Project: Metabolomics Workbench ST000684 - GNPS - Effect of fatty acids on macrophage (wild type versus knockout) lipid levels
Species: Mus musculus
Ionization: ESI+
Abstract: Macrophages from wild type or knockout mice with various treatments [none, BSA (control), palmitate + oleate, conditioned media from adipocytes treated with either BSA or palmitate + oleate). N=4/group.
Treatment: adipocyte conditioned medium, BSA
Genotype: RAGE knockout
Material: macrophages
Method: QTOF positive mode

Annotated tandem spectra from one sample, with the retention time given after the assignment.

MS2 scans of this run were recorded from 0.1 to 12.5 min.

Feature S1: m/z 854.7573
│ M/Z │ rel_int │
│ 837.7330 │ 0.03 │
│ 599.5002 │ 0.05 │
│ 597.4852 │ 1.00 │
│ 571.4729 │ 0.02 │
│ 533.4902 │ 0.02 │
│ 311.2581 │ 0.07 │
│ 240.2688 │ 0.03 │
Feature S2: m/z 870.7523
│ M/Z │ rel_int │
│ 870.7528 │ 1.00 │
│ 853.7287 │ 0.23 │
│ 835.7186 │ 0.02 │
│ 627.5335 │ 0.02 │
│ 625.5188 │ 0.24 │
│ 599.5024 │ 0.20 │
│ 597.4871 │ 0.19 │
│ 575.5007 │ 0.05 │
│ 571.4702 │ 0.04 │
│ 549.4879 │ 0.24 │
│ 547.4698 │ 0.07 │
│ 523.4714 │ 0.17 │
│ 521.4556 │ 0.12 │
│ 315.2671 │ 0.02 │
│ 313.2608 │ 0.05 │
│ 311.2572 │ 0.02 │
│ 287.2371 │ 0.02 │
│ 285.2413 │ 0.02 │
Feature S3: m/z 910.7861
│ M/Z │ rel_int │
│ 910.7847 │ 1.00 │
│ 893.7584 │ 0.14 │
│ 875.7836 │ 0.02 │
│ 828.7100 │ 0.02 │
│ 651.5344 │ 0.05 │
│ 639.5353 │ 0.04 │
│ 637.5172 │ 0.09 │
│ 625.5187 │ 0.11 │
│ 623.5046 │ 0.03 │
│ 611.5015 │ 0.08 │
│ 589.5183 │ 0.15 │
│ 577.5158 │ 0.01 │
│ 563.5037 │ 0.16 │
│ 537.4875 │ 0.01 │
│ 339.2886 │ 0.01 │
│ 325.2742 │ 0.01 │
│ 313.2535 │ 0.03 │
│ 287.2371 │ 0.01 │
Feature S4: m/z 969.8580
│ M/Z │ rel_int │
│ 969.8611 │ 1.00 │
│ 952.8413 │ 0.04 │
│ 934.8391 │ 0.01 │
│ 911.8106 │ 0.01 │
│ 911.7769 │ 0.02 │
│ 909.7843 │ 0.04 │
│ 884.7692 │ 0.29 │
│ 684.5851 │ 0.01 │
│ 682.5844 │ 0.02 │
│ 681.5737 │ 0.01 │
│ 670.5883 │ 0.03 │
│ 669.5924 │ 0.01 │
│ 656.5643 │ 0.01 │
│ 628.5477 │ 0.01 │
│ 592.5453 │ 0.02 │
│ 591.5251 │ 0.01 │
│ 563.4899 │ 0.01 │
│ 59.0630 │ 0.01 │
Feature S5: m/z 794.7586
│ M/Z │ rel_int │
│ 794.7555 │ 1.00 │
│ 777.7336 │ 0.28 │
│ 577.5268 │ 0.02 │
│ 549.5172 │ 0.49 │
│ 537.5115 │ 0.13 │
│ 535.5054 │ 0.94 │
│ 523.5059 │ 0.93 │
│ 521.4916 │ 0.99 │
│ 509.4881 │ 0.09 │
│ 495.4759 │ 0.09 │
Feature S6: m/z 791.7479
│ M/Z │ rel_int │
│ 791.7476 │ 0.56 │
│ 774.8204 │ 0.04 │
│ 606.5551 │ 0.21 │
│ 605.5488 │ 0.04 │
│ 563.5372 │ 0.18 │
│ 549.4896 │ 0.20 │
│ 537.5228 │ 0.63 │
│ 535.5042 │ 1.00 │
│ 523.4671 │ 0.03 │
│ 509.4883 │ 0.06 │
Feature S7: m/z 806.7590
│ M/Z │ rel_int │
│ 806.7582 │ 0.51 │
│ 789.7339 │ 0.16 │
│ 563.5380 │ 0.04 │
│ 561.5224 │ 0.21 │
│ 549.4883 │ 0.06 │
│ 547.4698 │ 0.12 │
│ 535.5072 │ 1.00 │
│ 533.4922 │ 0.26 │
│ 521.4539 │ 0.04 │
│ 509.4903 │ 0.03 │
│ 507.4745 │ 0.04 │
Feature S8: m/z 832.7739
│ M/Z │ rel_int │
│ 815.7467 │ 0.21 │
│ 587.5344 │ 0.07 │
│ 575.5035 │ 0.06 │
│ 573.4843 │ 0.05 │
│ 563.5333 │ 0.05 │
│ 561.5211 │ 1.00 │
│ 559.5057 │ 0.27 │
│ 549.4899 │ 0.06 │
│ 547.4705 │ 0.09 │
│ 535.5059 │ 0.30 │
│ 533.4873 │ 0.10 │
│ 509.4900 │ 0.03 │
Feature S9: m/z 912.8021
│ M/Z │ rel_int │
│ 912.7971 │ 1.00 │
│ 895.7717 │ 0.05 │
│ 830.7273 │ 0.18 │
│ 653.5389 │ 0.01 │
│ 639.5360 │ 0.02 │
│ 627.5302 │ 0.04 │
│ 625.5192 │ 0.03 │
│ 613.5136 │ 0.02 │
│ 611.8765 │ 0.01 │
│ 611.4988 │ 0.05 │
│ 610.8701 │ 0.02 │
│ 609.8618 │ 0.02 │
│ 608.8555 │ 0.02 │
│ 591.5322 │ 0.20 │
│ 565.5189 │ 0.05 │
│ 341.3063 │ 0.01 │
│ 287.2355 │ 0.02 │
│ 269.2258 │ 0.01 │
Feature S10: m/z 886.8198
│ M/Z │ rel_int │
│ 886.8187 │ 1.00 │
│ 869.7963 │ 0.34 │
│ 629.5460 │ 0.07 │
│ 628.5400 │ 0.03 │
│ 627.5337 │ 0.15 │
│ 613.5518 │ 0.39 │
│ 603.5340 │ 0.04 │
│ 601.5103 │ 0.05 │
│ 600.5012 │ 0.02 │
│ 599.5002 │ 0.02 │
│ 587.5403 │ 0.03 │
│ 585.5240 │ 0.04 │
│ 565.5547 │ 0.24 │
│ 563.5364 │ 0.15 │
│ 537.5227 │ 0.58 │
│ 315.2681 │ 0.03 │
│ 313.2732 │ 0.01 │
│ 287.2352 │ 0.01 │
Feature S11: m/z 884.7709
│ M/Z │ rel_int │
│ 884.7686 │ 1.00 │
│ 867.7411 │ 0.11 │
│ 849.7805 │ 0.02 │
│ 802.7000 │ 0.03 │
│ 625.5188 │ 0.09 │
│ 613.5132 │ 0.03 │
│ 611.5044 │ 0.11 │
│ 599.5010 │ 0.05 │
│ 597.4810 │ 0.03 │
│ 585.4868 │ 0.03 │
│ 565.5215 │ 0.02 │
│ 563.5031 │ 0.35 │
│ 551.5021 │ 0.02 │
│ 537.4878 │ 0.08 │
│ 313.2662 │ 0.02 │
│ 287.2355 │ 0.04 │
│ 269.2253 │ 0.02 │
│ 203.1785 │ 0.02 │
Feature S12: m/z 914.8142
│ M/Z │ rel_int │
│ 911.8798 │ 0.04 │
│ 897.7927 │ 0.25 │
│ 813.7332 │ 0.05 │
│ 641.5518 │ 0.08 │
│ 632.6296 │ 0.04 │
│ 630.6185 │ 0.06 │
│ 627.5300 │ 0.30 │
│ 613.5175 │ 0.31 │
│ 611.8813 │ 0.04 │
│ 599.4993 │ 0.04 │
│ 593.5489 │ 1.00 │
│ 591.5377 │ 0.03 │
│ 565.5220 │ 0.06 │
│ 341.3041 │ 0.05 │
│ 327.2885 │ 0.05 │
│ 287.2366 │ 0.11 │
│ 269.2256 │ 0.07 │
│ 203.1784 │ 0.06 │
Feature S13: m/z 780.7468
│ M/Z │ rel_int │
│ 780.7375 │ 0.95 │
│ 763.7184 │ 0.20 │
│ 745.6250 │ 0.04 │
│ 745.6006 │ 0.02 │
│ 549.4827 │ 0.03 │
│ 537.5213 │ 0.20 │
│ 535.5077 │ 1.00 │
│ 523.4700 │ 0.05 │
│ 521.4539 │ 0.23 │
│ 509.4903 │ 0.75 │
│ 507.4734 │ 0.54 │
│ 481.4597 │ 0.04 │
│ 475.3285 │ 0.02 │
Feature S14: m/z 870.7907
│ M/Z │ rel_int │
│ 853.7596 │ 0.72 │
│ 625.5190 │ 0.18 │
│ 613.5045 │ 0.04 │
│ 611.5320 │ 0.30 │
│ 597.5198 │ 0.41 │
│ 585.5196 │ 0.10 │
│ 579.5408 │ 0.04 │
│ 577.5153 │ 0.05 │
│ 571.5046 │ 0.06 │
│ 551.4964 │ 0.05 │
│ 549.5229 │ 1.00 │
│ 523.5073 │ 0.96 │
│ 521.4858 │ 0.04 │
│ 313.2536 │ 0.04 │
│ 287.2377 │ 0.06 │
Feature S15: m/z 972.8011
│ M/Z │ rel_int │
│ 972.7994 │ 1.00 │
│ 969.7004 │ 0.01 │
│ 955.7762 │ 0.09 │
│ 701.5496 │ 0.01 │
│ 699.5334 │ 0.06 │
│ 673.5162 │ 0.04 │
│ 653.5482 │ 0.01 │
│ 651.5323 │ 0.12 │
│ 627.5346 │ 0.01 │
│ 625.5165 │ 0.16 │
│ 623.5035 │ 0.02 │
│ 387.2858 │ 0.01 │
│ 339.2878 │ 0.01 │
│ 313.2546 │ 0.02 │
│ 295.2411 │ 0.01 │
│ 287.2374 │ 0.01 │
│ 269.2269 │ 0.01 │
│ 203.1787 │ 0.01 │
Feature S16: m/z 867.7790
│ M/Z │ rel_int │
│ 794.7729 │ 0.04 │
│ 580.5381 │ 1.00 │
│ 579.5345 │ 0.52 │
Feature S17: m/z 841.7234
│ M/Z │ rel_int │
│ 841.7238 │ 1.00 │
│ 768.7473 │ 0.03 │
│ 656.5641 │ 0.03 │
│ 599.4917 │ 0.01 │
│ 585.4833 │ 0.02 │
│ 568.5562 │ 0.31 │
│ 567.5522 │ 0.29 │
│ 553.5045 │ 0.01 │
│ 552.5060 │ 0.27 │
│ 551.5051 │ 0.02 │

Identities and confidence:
S1 (854.7573): The ion is C53H101NNaO5+. This ion alone may not settle the call. (p = 0.94). Observed at 10.4 min.
Fragment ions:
m/z 311.2581 C19H35O3+
m/z 597.4852 C37H66NaO4+
m/z 599.5002 C37H68NaO4+
S2 (870.7523): The ion is C55H100NO6+. Likely class: Glycerolipids. Observed at 10.0 min.
Fragment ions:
m/z 285.2413 C17H33O3+
m/z 287.2371 C20H31O+
m/z 311.2572 C19H35O3+
m/z 315.2671 C22H35O+
m/z 521.4556 C33H61O4+
m/z 523.4714 C33H63O4+
m/z 547.4698 C35H63O4+
m/z 549.4879 C35H65O4+
m/z 571.4702 C37H63O4+
m/z 575.5007 C37H67O4+
m/z 597.4871 C39H65O4+
m/z 599.5024 C39H67O4+
m/z 625.5188 C41H69O4+
m/z 627.5335 C41H71O4+
m/z 835.7186 C55H95O5+ (loss of H2O + NH3)
m/z 853.7287 C55H97O6+ (loss of NH3)
m/z 870.7528 precursor
S3 (910.7861): triacylglycerol; TG 55:6; C58H100O6; [M+NH4]+. Observed at 10.2 min.
Fragment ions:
m/z 287.2371 C20H31O+
m/z 313.2535 C22H33O+
m/z 325.2742 C20H37O3+
m/z 339.2886 C21H39O3+
m/z 537.4875 C34H65O4+
m/z 563.5037 C36H67O4+
m/z 577.5158 C37H69O4+
m/z 589.5183 C38H69O4+
m/z 611.5015 C40H67O4+
m/z 623.5046 C41H67O4+
m/z 625.5187 C41H69O4+
m/z 637.5172 C42H69O4+
m/z 639.5353 C42H71O4+
m/z 651.5344 C43H71O4+
m/z 828.7100 C52H94NO6+ (loss of C6H10)
m/z 893.7584 C58H101O6+ (loss of NH3)
m/z 910.7847 precursor
S4 (969.8580): The ion is C61H113N2O6+. This ion alone may not settle the call. Observed at 10.8 min.
Fragment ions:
m/z 592.5453 C41H70NO+
m/z 884.7692 C56H102NO6+ (loss of C5H11N)
m/z 909.7843 C59H105O6+ (loss of C2H8N2)
m/z 911.7769 C57H103N2O6+ (loss of C4H10)
m/z 911.8106 C58H107N2O5+ (loss of C3H6O)
m/z 969.8611 precursor
S5 (794.7586): C50H100NO5+; most likely C50H96O5 as [M+NH4]+. No structure assigned. Observed at 10.6 min.
Fragment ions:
m/z 495.4759 C32H63O3+
m/z 521.4916 C34H65O3+
m/z 523.5059 C34H67O3+
m/z 535.5054 C35H67O3+
m/z 777.7336 C50H97O5+ (loss of NH3)
m/z 794.7555 precursor
S6 (791.7479): C51H99O5+; most likely C51H98O5 as [M+H]+. No structure assigned. (p = 0.98). Observed at 10.7 min.
Fragment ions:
m/z 509.4883 C33H65O3+
m/z 535.5042 C35H67O3+
m/z 537.5228 C35H69O3+
m/z 549.4896 C35H65O4+
m/z 563.5372 C37H71O3+
m/z 791.7476 precursor
S7 (806.7590): Tentative composition C51H100NO5+. Observed at 10.5 min.
Fragment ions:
m/z 521.4539 C33H61O4+
m/z 533.4922 C35H65O3+
m/z 535.5072 C35H67O3+
m/z 549.4883 C35H65O4+
m/z 561.5224 C37H69O3+
m/z 563.5380 C37H71O3+
m/z 789.7339 C51H97O5+ (loss of NH3)
m/z 806.7582 precursor
S8 (832.7739): Tentative composition C53H102NO5+. Observed at 10.5 min.
Fragment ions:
m/z 535.5059 C35H67O3+
m/z 547.4705 C35H63O4+
m/z 549.4899 C35H65O4+
m/z 559.5057 C37H67O3+
m/z 561.5211 C37H69O3+
m/z 575.5035 C37H67O4+
m/z 815.7467 C53H99O5+ (loss of NH3)
S9 (912.8021): [M+NH4]+ of TG 55:5, C58H102O6 (rule-based lipid annotation). Observed at 10.5 min.
Fragment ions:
m/z 269.2258 C20H29+
m/z 287.2355 C20H31O+
m/z 565.5189 C36H69O4+
m/z 591.5322 C38H71O4+
m/z 611.4988 C40H67O4+
m/z 613.5136 C40H69O4+
m/z 625.5192 C41H69O4+
m/z 627.5302 C41H71O4+
m/z 639.5360 C42H71O4+
m/z 895.7717 C58H103O6+ (loss of NH3)
m/z 912.7971 precursor
S10 (886.8198): Tentative composition C57H108NO5+. Observed at 10.9 min.
Fragment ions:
m/z 315.2681 C22H35O+
m/z 537.5227 C35H69O3+
m/z 563.5364 C37H71O3+
m/z 565.5547 C37H73O3+
m/z 585.5240 C39H69O3+
m/z 587.5403 C39H71O3+
m/z 603.5340 C39H71O4+
m/z 613.5518 C41H73O3+
m/z 629.5460 C41H73O4+
m/z 869.7963 C57H105O5+ (loss of NH3)
m/z 886.8187 precursor
S11 (884.7709): Level 3: TG 53:5 | C56H98O6 | [M+NH4]+. Observed at 10.2 min.
Fragment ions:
m/z 203.1785 C15H23+
m/z 269.2253 C20H29+
m/z 287.2355 C20H31O+
m/z 537.4878 C34H65O4+
m/z 551.5021 C35H67O4+
m/z 563.5031 C36H67O4+
m/z 585.4868 C38H65O4+
m/z 599.5010 C39H67O4+
m/z 611.5044 C40H67O4+
m/z 625.5188 C41H69O4+
m/z 867.7411 C56H99O6+ (loss of NH3)
m/z 884.7686 precursor
S12 (914.8142): Level 3: TG 55:4 | C58H104O6 | [M+NH4]+. Observed at 10.7 min.
Fragment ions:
m/z 203.1784 C15H23+
m/z 269.2256 C20H29+
m/z 287.2366 C20H31O+
m/z 327.2885 C20H39O3+
m/z 341.3041 C21H41O3+
m/z 593.5489 C38H73O4+
m/z 613.5175 C40H69O4+
m/z 627.5300 C41H71O4+
m/z 630.6185 C42H80NO2+
m/z 632.6296 C42H82NO2+
m/z 641.5518 C42H73O4+
m/z 813.7332 C53H97O5+
m/z 897.7927 C58H105O6+ (loss of NH3)
S13 (780.7468): C49H98NO5+; most likely C49H94O5 as [M+NH4]+. No structure assigned. (p = 0.99). Observed at 10.5 min.
Fragment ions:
m/z 481.4597 C31H61O3+
m/z 507.4734 C33H63O3+
m/z 509.4903 C33H65O3+
m/z 523.4700 C33H63O4+
m/z 535.5077 C35H67O3+
m/z 537.5213 C35H69O3+
m/z 763.7184 C49H95O5+ (loss of NH3)
m/z 780.7375 precursor
S14 (870.7907): C56H104NO5+; most likely C56H100O5 as [M+NH4]+. No structure assigned. (p = 0.92). Observed at 10.6 min.
Fragment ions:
m/z 287.2377 C20H31O+
m/z 313.2536 C22H33O+
m/z 523.5073 C34H67O3+
m/z 549.5229 C36H69O3+
m/z 571.5046 C38H67O3+
m/z 577.5153 C37H69O4+
m/z 585.5196 C39H69O3+
m/z 597.5198 C40H69O3+
m/z 853.7596 C56H101O5+ (loss of NH3)
S15 (972.8011): Lipid: TG 60:10 (C63H102O6, [M+NH4]+). Only the total of carbons and double bonds is known. Observed at 10.1 min.
Fragment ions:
m/z 203.1787 C15H23+
m/z 287.2374 C20H31O+
m/z 339.2878 C21H39O3+
m/z 623.5035 C41H67O4+
m/z 625.5165 C41H69O4+
m/z 627.5346 C41H71O4+
m/z 651.5323 C43H71O4+
m/z 653.5482 C43H73O4+
m/z 673.5162 C45H69O4+
m/z 699.5334 C47H71O4+
m/z 701.5496 C47H73O4+
m/z 955.7762 C63H103O6+ (loss of NH3)
m/z 972.7994 precursor
S16 (867.7790): Tentative composition C55H104NaO5+. Observed at 11.0 min.
S17 (841.7234): Tentative composition C52H98NaO6+. Observed at 10.5 min.
Fragment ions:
m/z 551.5051 C35H67O4+
m/z 567.5522 C40H71O+
m/z 585.4833 C36H66NaO4+
m/z 841.7238 precursor
